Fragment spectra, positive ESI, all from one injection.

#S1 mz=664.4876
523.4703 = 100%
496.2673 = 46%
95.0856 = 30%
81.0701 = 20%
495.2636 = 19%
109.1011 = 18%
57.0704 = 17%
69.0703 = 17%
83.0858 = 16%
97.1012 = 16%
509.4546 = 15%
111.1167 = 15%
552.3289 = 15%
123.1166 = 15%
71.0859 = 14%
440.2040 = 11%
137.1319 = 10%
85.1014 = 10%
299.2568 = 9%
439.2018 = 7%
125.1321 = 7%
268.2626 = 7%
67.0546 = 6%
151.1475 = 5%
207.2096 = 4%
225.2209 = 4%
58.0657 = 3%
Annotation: Lipid: PE 30:0 (C35H70NO8P, [M+H]+). tR 1611 s.
Annotated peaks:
  57.0704 C4H9+
  67.0546 C5H7+
  69.0703 C5H9+
  71.0859 C5H11+
  81.0701 C6H9+
  83.0858 C6H11+
  85.1014 C6H13+
  95.0856 C7H11+
  97.1012 C7H13+
  109.1011 C8H13+
  111.1167 C8H15+
  123.1166 C9H15+
  125.1321 C9H17+
  137.1319 C10H17+
  151.1475 C11H19+
  207.2096 C15H27+
  268.2626 C17H34NO+
  299.2568 C18H35O3+
  509.4546 C32H61O4+ loss of C3H10NO4P
  523.4703 C33H63O4+ loss of C2H8NO4P

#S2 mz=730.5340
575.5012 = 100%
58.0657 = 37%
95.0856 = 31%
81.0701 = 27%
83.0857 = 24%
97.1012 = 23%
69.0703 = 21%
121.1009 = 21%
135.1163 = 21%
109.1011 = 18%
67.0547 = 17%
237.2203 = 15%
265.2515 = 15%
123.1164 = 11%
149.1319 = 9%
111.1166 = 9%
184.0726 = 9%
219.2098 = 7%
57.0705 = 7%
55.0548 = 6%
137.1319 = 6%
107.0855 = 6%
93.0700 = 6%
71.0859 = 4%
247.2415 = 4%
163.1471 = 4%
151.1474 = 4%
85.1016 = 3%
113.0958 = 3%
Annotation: C40H77NO8P+; most likely C40H76NO8P as [M+H]+. No structure assigned. Class: Glycerophospholipids. (p = 0.99). tR 1604 s.
Annotated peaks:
  55.0548 C4H7+
  57.0705 C4H9+
  58.0657 C3H8N+
  67.0547 C5H7+
  69.0703 C5H9+
  81.0701 C6H9+
  83.0857 C6H11+
  93.0700 C7H9+
  95.0856 C7H11+
  97.1012 C7H13+
  107.0855 C8H11+
  109.1011 C8H13+
  111.1166 C8H15+
  121.1009 C9H13+
  123.1164 C9H15+
  135.1163 C10H15+
  137.1319 C10H17+
  149.1319 C11H17+
  184.0726 C5H15NO4P+
  219.2098 C16H27+
  237.2203 C16H29O+
  265.2515 C18H33O+
  575.5012 C37H67O4+ loss of C3H10NO4P
Ranked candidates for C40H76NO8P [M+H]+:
  PE-NMe(18:1(11Z)/16:1(9Z)), CCCCCCC=CCCCCCCCCCC(=O)OCC(COP(=O)(O)OCCNC)OC(=O)CCCCCCCC=CCCCCCC 0.17
  PE-NMe(16:1(9Z)/18:1(9Z)), CCCCCCC=CCCCCCCCC(=O)OCC(COP(=O)(O)OCCNC)OC(=O)CCCCCCCC=CCCCCCCCC 0.15
  none of these 0.68

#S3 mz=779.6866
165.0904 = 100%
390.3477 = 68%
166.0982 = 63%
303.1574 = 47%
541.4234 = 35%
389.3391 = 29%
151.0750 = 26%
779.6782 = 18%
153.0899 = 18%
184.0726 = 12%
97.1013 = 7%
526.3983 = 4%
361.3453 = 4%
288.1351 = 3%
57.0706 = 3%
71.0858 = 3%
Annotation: No confident match or formula. tR 1608 s.

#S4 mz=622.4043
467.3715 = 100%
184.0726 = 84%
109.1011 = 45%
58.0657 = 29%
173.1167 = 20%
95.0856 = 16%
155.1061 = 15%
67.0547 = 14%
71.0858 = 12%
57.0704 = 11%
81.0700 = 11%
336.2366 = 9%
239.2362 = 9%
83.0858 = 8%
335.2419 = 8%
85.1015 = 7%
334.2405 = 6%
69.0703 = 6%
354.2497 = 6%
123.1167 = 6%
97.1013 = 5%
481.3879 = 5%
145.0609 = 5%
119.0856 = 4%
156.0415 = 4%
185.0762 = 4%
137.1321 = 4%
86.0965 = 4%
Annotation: Composition C31H61NO9P+; not identified further. (p = 0.98). tR 1610 s.
Annotated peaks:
  57.0704 C4H9+
  58.0657 C3H8N+
  67.0547 C5H7+
  69.0703 C5H9+
  71.0858 C5H11+
  81.0700 C6H9+
  83.0858 C6H11+
  85.1015 C6H13+
  95.0856 C7H11+
  97.1013 C7H13+
  109.1011 C8H13+
  123.1167 C9H15+
  155.1061 C9H15O2+
  173.1167 C9H17O3+
  184.0726 C5H15NO4P+
  239.2362 C16H31O+
  335.2419 C17H35O6+
  336.2366 C16H34NO6+
  467.3715 C28H51O5+ loss of C3H10NO4P
  481.3879 C29H53O5+ loss of C2H8NO4P

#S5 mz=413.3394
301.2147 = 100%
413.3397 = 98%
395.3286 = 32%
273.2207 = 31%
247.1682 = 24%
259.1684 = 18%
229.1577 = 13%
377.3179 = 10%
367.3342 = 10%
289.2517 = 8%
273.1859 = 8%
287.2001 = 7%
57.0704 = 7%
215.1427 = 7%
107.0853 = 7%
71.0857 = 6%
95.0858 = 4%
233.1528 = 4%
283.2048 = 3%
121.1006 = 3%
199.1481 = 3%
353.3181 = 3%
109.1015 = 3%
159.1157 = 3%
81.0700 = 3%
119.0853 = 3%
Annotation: Composition C28H45O2+; not identified further. (p = 0.99). tR 1614 s.
Annotated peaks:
  57.0704 C4H9+
  71.0857 C5H11+
  107.0853 C8H11+
  215.1427 C15H19O+ loss of C13H26O
  229.1577 C16H21O+ loss of C12H24O
  247.1682 C16H23O2+ loss of C12H22
  259.1684 C17H23O2+ loss of C11H22
  273.1859 C18H25O2+ loss of C10H20
  273.2207 C19H29O+ loss of C9H16O
  287.2001 C19H27O2+ loss of C9H18
  289.2517 C20H33O+ loss of C8H12O
  301.2147 C20H29O2+ loss of C8H16
  367.3342 C27H43+ loss of CH2O2
  377.3179 C28H41+ loss of 2 H2O
  395.3286 C28H43O+ loss of H2O
  413.3397 precursor

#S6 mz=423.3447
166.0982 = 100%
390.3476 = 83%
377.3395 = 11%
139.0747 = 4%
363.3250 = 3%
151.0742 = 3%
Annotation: Tentative composition C26H47O4+. (p = 0.61). tR 1612 s.
Annotated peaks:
  166.0982 C10H14O2+•
  377.3395 C25H45O2+ loss of CH2O2

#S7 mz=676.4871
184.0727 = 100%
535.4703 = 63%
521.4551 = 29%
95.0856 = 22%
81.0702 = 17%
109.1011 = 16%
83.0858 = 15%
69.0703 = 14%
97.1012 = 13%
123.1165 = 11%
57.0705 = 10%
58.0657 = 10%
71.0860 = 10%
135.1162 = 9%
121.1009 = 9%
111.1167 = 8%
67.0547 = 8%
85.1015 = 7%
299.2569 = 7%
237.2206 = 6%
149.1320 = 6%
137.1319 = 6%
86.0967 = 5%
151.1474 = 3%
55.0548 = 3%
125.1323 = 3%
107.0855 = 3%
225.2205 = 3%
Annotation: Composition C36H71NO8P+; not identified further. Class: Glycerophospholipids. (p = 1.00). tR 1610 s.
Annotated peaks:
  57.0705 C4H9+
  58.0657 C3H8N+
  67.0547 C5H7+
  69.0703 C5H9+
  71.0860 C5H11+
  81.0702 C6H9+
  83.0858 C6H11+
  85.1015 C6H13+
  86.0967 C5H12N+
  95.0856 C7H11+
  97.1012 C7H13+
  109.1011 C8H13+
  111.1167 C8H15+
  121.1009 C9H13+
  123.1165 C9H15+
  135.1162 C10H15+
  137.1319 C10H17+
  149.1320 C11H17+
  184.0727 C5H15NO4P+
  237.2206 C16H29O+
  299.2569 C18H35O3+
  521.4551 C33H61O4+ loss of C3H10NO4P
  535.4703 C34H63O4+ loss of C2H8NO4P

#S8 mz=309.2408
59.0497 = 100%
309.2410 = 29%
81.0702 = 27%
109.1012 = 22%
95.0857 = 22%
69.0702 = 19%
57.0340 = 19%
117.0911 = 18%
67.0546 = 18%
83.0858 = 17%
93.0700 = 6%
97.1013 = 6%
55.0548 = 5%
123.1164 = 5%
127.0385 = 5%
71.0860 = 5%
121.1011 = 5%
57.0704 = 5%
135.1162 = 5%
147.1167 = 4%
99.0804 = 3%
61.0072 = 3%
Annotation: Composition C19H33O3+; not identified further. (p = 1.00). tR 1611 s.
Annotated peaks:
  55.0548 C4H7+
  57.0340 C3H5O+
  57.0704 C4H9+
  59.0497 C3H7O+
  67.0546 C5H7+
  69.0702 C5H9+
  71.0860 C5H11+
  81.0702 C6H9+
  83.0858 C6H11+
  93.0700 C7H9+
  95.0857 C7H11+
  97.1013 C7H13+
  109.1012 C8H13+
  117.0911 C6H13O2+ loss of C13H20O
  121.1011 C9H13+ loss of C10H20O3
  123.1164 C9H15+ loss of C10H18O3
  127.0385 C6H7O3+ loss of C13H26
  135.1162 C10H15+ loss of C9H18O3
  147.1167 C11H15+ loss of C8H18O3
  309.2410 precursor

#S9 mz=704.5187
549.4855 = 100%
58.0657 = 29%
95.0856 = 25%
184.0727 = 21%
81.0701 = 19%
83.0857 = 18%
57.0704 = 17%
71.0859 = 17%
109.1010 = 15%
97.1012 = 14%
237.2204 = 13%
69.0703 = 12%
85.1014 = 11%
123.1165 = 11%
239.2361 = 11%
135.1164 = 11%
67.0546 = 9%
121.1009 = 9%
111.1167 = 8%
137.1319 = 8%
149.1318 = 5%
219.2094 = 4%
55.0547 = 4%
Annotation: C38H75NO8P+; most likely C38H74NO8P as [M+H]+. No structure assigned. Class: Glycerophospholipids. (p = 1.00). tR 1609 s.
Annotated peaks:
  55.0547 C4H7+
  57.0704 C4H9+
  58.0657 C3H8N+
  67.0546 C5H7+
  69.0703 C5H9+
  71.0859 C5H11+
  81.0701 C6H9+
  83.0857 C6H11+
  85.1014 C6H13+
  95.0856 C7H11+
  97.1012 C7H13+
  109.1010 C8H13+
  111.1167 C8H15+
  121.1009 C9H13+
  123.1165 C9H15+
  135.1164 C10H15+
  137.1319 C10H17+
  149.1318 C11H17+
  184.0727 C5H15NO4P+
  219.2094 C16H27+
  237.2204 C16H29O+
  239.2361 C16H31O+
  549.4855 C35H65O4+ loss of C3H10NO4P
Ranked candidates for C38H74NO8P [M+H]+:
  CCCCCCC=CCCCCCCCC(=O)OC(COC(=O)CCCCCCCCCCCCCCC)COP(=O)(O)OCCNC 0.45
  CCCCC=CCCCCCCCC(=O)OC(COC(=O)CCCCCCCCCCCCCCCCC)COP(=O)(O)OCCNC 0.03
  none of these 0.52

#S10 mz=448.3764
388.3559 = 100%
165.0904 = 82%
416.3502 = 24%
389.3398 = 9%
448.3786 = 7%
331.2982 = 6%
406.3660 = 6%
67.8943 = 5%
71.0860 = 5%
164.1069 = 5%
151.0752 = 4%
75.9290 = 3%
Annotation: C28H50NO3+; most likely C28H49NO3 as [M+H]+. No structure assigned. (p = 0.71). tR 1609 s.
Annotated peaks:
  71.0860 C5H11+
  164.1069 C10H14NO+
  165.0904 C10H13O2+
  331.2982 C23H39O+ loss of C5H11NO2
  388.3559 C26H46NO+ loss of C2H4O2
  389.3398 C26H45O2+ loss of C2H5NO
  406.3660 C26H48NO2+ loss of C2H2O
  416.3502 C27H46NO2+ loss of CH4O
  448.3786 precursor
Ranked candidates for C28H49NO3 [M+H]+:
  N-[2-(3,4-dimethoxyphenyl)ethyl]octadecanamide, CCCCCCCCCCCCCCCCCC(=O)NCCc1ccc(OC)c(OC)c1 0.40
  none of these 0.60

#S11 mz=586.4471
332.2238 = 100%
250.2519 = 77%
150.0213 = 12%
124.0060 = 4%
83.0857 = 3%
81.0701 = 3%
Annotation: Composition C33H64NO5S+; not identified further. Class: Fatty Acyls. (p = 0.97). tR 1607 s.
Annotated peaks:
  150.0213 C4H8NO3S+
  250.2519 C17H32N+
  332.2238 C17H34NO3S+
Ranked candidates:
  CC(C)CCCCCCCCCC=CC(O)C(CS(=O)(=O)O)NC(=O)C(O)CCCCCCCCCCCC(C)C as [M+H-H2O]+ (in silico) 0.17
  CCCCCCC=CCCCCCCCC(=O)NC(CS(=O)(=O)O)C(O)C=CCCCCCCCCCCCC as [M+H]+ 0.06
  none of these 0.77

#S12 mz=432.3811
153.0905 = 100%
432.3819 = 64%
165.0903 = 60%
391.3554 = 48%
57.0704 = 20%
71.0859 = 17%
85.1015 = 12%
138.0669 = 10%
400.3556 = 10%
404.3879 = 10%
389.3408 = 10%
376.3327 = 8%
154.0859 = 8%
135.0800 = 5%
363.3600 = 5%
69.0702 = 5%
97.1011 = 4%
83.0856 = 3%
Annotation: Tentative composition C28H50NO2+. (p = 0.68). tR 1604 s.
Annotated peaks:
  57.0704 C4H9+
  69.0702 C5H9+
  71.0859 C5H11+
  85.1015 C6H13+
  97.1011 C7H13+
  135.0800 C9H11O+
  138.0669 C8H10O2+•
  153.0905 C9H13O2+
  154.0859 C8H12NO2+
  165.0903 C10H13O2+
  363.3600 C25H47O+ loss of C3H3NO
  389.3408 C26H45O2+ loss of C2H5N
  391.3554 C26H47O2+ loss of C2H3N
  400.3556 C27H46NO+ loss of CH4O
  404.3879 C27H50NO+ loss of CO
  432.3819 precursor

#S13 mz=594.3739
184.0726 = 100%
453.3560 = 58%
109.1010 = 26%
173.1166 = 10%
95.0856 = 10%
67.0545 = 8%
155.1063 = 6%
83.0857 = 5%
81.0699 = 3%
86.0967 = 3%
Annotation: Composition C29H57NO9P+; not identified further. Class: Glycerophospholipids. (p = 1.00). tR 1612 s.
Annotated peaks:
  67.0545 C5H7+
  83.0857 C6H11+
  95.0856 C7H11+
  109.1010 C8H13+
  155.1063 C9H15O2+
  173.1166 C9H17O3+
  184.0726 C5H15NO4P+
  453.3560 C27H49O5+ loss of C2H8NO4P

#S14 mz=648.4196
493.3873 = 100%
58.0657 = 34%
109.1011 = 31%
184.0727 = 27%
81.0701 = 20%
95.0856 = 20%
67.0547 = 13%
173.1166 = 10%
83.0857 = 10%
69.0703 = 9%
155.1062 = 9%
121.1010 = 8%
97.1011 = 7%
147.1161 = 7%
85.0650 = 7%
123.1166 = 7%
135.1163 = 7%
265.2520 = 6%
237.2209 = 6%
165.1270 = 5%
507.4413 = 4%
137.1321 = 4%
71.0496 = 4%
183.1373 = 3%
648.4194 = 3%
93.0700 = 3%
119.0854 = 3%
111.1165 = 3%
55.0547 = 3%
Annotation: C33H63NO9P+; most likely C33H62NO9P as [M+H]+. No structure assigned. (p = 0.93). tR 1607 s.
Annotated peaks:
  58.0657 C3H8N+
  67.0547 C5H7+
  69.0703 C5H9+
  81.0701 C6H9+
  83.0857 C6H11+
  85.0650 C5H9O+
  95.0856 C7H11+
  97.1011 C7H13+
  109.1011 C8H13+
  121.1010 C9H13+
  123.1166 C9H15+
  135.1163 C10H15+
  147.1161 C11H15+
  155.1062 C9H15O2+
  165.1270 C11H17O+
  173.1166 C9H17O3+
  184.0727 C5H15NO4P+
  237.2209 C16H29O+
  265.2520 C18H33O+
  493.3873 C30H53O5+ loss of C3H10NO4P
  507.4413 C32H59O4+ loss of CH4NO5P
  648.4194 precursor
Ranked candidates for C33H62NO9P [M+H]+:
  CCCCCCCCC=CCCCCCCCC(=O)OCC(COP(=O)(O)OCCNC)OC(=O)CCCCCCCC=O (in silico) 0.15
  none of these 0.85

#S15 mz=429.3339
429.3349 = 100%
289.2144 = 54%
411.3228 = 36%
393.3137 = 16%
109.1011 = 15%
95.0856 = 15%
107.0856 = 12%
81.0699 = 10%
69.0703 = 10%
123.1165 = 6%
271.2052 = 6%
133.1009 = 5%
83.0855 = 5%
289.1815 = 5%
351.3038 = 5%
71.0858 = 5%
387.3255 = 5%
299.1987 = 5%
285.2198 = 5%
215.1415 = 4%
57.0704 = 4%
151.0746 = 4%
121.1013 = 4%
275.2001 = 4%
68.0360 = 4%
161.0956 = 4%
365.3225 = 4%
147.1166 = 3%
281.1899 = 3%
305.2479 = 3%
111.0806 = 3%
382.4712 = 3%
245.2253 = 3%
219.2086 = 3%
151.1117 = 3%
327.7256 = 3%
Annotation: Composition C28H45O3+; not identified further. (p = 1.00). tR 1604 s.
Annotated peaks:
  57.0704 C4H9+
  69.0703 C5H9+
  71.0858 C5H11+
  81.0699 C6H9+
  83.0855 C6H11+
  95.0856 C7H11+
  107.0856 C8H11+
  109.1011 C8H13+
  111.0806 C7H11O+
  121.1013 C9H13+
  123.1165 C9H15+
  133.1009 C10H13+
  147.1166 C11H15+
  151.0746 C9H11O2+
  151.1117 C10H15O+
  161.0956 C11H13O+
  245.2253 C18H29+ loss of C10H16O3
  271.2052 C19H27O+ loss of C9H18O2
  275.2001 C18H27O2+ loss of C10H18O
  285.2198 C20H29O+ loss of C8H16O2
  289.2144 C19H29O2+ loss of C9H16O
  299.1987 C20H27O2+ loss of C8H18O
  305.2479 C20H33O2+ loss of C8H12O
  351.3038 C26H39+ loss of C2H6O3
  387.3255 C26H43O2+ loss of C2H2O
  393.3137 C28H41O+ loss of 2 H2O
  429.3349 precursor

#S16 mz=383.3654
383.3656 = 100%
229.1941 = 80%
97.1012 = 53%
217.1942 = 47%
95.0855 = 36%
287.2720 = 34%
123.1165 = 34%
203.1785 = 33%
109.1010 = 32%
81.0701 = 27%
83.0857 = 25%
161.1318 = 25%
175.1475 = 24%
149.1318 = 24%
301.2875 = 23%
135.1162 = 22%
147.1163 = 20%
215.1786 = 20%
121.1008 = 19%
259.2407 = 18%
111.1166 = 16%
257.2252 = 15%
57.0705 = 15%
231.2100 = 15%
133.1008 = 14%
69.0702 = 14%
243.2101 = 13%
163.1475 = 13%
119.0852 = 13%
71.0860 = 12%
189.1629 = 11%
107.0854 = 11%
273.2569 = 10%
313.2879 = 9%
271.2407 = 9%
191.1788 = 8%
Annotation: Composition C28H47+; not identified further. (p = 0.97). tR 1609 s.
Annotated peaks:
  57.0705 C4H9+
  69.0702 C5H9+
  71.0860 C5H11+
  81.0701 C6H9+
  83.0857 C6H11+
  95.0855 C7H11+
  97.1012 C7H13+
  107.0854 C8H11+
  109.1010 C8H13+
  111.1166 C8H15+
  119.0852 C9H11+
  121.1008 C9H13+
  123.1165 C9H15+
  133.1008 C10H13+
  135.1162 C10H15+
  147.1163 C11H15+
  149.1318 C11H17+
  161.1318 C12H17+
  163.1475 C12H19+
  175.1475 C13H19+
  189.1629 C14H21+ loss of C14H26
  191.1788 C14H23+ loss of C14H24
  203.1785 C15H23+ loss of C13H24
  215.1786 C16H23+ loss of C12H24
  217.1942 C16H25+ loss of C12H22
  229.1941 C17H25+ loss of C11H22
  231.2100 C17H27+ loss of C11H20
  243.2101 C18H27+ loss of C10H20
  257.2252 C19H29+ loss of C9H18
  259.2407 C19H31+ loss of C9H16
  271.2407 C20H31+ loss of C8H16
  273.2569 C20H33+ loss of C8H14
  287.2720 C21H35+ loss of C7H12
  301.2875 C22H37+ loss of C6H10
  313.2879 C23H37+ loss of C5H10
  383.3656 precursor

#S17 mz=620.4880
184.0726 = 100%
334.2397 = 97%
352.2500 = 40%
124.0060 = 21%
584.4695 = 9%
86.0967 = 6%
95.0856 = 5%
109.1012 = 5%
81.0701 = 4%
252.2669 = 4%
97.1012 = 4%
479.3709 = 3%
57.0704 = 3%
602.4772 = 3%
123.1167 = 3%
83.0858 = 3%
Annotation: Best formula C34H69NO6S as [M+H]+; not identified further. tR 1606 s.
Annotated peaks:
  81.0701 C6H9+
  86.0967 C5H12N+
  95.0856 C7H11+
  109.1012 C8H13+
  124.0060 C2H6NO3S+
  184.0726 C9H12O4+•
  334.2397 C17H36NO3S+
  352.2500 C17H38NO4S+
  584.4695 C34H66NO4S+ loss of 2 H2O

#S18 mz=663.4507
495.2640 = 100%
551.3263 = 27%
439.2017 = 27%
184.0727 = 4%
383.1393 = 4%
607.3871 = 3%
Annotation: Level 2: Tris(2,4-di-tert-butylphenyl)phosphate | C42H63O4P | [M+H]+ | CC(C)(C)c1ccc(OP(=O)(Oc2ccc(C(C)(C)C)cc2C(C)(C)C)Oc2ccc(C(C)(C)C)cc2C(C)(C)C)c(C(C)(C)C)c1. Class: Organic acids and derivatives / Organic phosphoric acids and derivatives. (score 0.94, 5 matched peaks). tR 1613 s.
Annotated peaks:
  383.1393 C22H24O4P+
  439.2017 C26H32O4P+
  495.2640 C30H40O4P+ loss of C12H24
  551.3263 C34H48O4P+ loss of C8H16
  607.3871 C38H56O4P+ loss of C4H8

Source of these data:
Organism: Olleya algicola
MS platform: Q Exactive Plus
Preparation in this study: Bacterial metabolite extracts analysed on a Q Exactive Plus LC-MS/MS.
Material: bacterial metabolite extract
Setting: Wadden Sea isolate
Project: microbeMASST submission MPI Bremen
Tags: Bacteria, Metabolite extract
